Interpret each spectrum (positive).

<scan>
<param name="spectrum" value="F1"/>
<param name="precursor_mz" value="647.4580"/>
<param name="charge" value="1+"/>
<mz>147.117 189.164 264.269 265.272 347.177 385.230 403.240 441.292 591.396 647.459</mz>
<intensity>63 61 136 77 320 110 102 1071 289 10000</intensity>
<assignment>"C11H15+" "C14H21+" "" "" "C20H28O3P+" "" "C24H36O3P+" "" "C38H56O3P+ (loss of C4H8)" "precursor"</assignment>
</scan>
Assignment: Ion C42H64O3P+, likely [M+H]+ of C42H63O3P; structure open. Estimated probability 0.96. Retention 1485 s.
Possible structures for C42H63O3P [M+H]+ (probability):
  Irgafos 168, CC(C)(C)c1ccc(OP(Oc2ccc(C(C)(C)C)cc2C(C)(C)C)Oc2ccc(C(C)(C)C)cc2C(C)(C)C)c(C(C)(C)C)c1: 42%
  tris(3,5-ditert-butylphenyl) phosphite, CC(C)(C)c1cc(OP(Oc2cc(C(C)(C)C)cc(C(C)(C)C)c2)Oc2cc(C(C)(C)C)cc(C(C)(C)C)c2)cc(C(C)(C)C)c1: 3%
  none of these: 55%

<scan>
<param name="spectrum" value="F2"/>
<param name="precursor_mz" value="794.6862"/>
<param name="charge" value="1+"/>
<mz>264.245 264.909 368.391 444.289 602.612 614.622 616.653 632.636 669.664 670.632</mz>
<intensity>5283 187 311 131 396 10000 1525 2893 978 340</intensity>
<assignment>"" "" "" "" "" "C42H80NO+" "" "C42H82NO2+" "" ""</assignment>
</scan>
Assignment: Lipid HexCer 42:1;O2 (C48H93NO8, [M+H-H2O]+); chains and positions are not fixed. Estimated probability 0.92. Retention 1470 s.

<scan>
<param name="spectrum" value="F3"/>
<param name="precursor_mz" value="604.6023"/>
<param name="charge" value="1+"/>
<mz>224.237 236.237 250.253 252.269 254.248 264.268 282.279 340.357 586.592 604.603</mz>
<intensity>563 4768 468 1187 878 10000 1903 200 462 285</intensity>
<assignment>"C15H30N+" "C16H30N+" "C17H32N+" "C17H34N+" "C16H32NO+" "C18H34N+" "C18H36NO+" "" "C40H76NO+ (loss of H2O)" "precursor"</assignment>
</scan>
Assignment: ceramide; Cer 40:1;O2; C40H79NO3; [M+H-H2O]+. Retention 1475 s.

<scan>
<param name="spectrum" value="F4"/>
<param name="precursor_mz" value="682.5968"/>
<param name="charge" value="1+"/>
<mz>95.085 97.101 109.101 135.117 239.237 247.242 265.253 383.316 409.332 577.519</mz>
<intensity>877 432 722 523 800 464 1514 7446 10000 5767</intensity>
<assignment>"C7H11+" "C7H13+" "C8H13+" "C10H15+" "C16H31O+" "C18H31+" "C18H33O+" "C23H43O4+" "C25H45O4+" "C37H69O4+"</assignment>
</scan>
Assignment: [M+NH4]+ of TG 38:1, C41H76O6 (rule-based lipid annotation). Retention 1481 s.

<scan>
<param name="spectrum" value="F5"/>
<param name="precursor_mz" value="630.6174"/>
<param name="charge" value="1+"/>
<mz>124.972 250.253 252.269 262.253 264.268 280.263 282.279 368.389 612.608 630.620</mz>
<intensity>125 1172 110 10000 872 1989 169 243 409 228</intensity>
<assignment>"" "C17H32N+" "" "C18H32N+" "C18H34N+" "C18H34NO+" "" "" "C42H78NO+ (loss of H2O)" "precursor"</assignment>
</scan>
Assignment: Composition C42H80NO2+; not identified further. Class: Fatty Acyls. Estimated probability 1.00. Retention 1480 s.

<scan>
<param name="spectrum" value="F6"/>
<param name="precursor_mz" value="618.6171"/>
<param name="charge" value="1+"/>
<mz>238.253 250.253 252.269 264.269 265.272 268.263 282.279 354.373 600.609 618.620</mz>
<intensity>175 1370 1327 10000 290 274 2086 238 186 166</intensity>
<assignment>"" "C17H32N+" "C17H34N+" "C18H34N+" "" "" "C18H36NO+" "" "" "precursor"</assignment>
</scan>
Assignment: [M+H-H2O]+ of Cer 18:1;O2/23:0, C41H81NO3 (rule-based lipid annotation). Double-bond positions are not determined. Retention 1490 s.

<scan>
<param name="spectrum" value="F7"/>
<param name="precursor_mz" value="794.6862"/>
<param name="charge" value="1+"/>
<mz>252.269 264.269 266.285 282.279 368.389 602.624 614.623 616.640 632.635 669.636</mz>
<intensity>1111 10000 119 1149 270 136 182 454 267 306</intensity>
<assignment>"C17H34N+" "C18H34N+" "" "C18H36NO+" "" "" "" "C42H82NO+" "" ""</assignment>
</scan>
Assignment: Ion C48H92NO7+, likely [M+H-H2O]+ of C48H93NO8; structure open. Class: Sphingolipids. Estimated probability 0.99. Retention 1470 s.

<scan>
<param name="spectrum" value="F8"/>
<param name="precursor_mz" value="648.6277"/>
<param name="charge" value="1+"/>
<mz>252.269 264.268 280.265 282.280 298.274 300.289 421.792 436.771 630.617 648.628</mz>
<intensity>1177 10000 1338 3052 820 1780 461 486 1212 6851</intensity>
<assignment>"C17H34N+" "C18H34N+" "" "C18H36NO+" "C18H36NO2+" "C18H38NO2+" "" "" "C42H80NO2+ (loss of H2O)" "precursor"</assignment>
</scan>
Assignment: ceramide; Cer 18:1;O2/24:1; C42H81NO3; [M+H]+. Retention 1465 s.

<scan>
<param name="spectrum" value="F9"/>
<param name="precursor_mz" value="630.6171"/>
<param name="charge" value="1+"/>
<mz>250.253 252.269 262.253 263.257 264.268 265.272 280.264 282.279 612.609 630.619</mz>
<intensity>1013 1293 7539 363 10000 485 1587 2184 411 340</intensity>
<assignment>"C17H32N+" "C17H34N+" "C18H32N+" "" "C18H34N+" "" "C18H34NO+" "C18H36NO+" "C42H78NO+ (loss of H2O)" "precursor"</assignment>
</scan>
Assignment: Fragments are those of a ceramide. Mass fits Cer 42:2;O2, C42H81NO3, as [M+H-H2O]+. Retention 1470 s.

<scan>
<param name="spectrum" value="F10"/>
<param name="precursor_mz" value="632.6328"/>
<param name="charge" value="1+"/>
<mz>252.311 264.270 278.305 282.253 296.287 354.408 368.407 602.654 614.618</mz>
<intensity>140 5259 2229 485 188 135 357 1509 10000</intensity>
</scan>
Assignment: ceramide; Cer 18:1;O2/24:0; C42H83NO3; [M+H-H2O]+. Retention 1507 s.

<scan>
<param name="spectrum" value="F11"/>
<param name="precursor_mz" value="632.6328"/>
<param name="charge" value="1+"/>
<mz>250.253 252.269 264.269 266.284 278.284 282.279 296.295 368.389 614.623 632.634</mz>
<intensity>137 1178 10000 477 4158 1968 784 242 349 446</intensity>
<assignment>"" "C17H34N+" "C18H34N+" "C18H36N+" "C19H36N+" "C18H36NO+" "C19H38NO+" "" "" "precursor"</assignment>
</scan>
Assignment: ceramide; Cer 42:1;O2; C42H83NO3; [M+H-H2O]+. Retention 1507 s.

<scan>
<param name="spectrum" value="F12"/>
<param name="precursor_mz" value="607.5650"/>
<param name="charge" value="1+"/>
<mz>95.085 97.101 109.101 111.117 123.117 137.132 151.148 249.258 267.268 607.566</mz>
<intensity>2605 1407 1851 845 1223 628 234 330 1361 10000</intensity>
<assignment>"C7H11+" "C7H13+" "C8H13+" "C8H15+" "C9H15+" "C10H17+" "C11H19+" "C18H33+" "C18H35O+" "precursor"</assignment>
</scan>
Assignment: Composition C39H75O4+; not identified further. Class: Glycerolipids. Estimated probability 1.00. Retention 1504 s.

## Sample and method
Mass spectrometer: LTQ Velos ETD
Study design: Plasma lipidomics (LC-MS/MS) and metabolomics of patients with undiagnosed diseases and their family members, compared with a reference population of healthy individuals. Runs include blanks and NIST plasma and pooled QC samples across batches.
Run type: pooled QC
Method: LC-MS/MS lipidomics, positive mode
Dataset: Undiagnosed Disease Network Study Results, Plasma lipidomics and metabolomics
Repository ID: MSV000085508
